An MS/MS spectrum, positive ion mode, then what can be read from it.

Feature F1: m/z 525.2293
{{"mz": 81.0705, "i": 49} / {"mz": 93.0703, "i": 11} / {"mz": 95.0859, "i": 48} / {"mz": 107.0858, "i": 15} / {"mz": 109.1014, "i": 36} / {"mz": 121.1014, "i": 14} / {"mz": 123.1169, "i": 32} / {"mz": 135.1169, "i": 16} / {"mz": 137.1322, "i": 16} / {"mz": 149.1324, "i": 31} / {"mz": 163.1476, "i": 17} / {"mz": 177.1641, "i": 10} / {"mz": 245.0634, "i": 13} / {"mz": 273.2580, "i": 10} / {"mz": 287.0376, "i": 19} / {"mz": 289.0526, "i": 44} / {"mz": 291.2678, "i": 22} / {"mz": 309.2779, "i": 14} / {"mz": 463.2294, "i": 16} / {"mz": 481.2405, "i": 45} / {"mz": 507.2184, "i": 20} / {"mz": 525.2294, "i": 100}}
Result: Ion C24H38NaO11+, likely [M+Na]+ of C24H38O11; structure open. (p = 0.98). tR 3.7 min.
Peak formulas, by exact mass: 525.2294: precursor; 481.2405: C23H38NaO9+ loss of CO2; 463.2294: C23H36NaO8+ loss of CH2O3; 309.2779: C20H37O2+; 291.2678: C20H35O+; 289.0526: C9H14NaO9+; 287.0376: C9H12NaO9+; 273.2580: C20H33+; 245.0634: C8H14NaO7+; 177.1641: C13H21+; 163.1476: C12H19+; 149.1324: C11H17+; 137.1322: C10H17+; 135.1169: C10H15+; 123.1169: C9H15+; 121.1014: C9H13+; 109.1014: C8H13+; 107.0858: C8H11+; 95.0859: C7H11+; 93.0703: C7H9+; 81.0705: C6H9+

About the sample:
Sample origin: Stachytarpheta cayennensis
Mass spectrometer: Q Exactive
Preparation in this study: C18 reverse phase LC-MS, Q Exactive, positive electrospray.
This injection: material: plant; extract: methanol-water (4:1); method: C18 reverse phase, positive mode, Q Exactive; latitude and longitude as deposited: 21.63 N, 158.04 W
Dataset: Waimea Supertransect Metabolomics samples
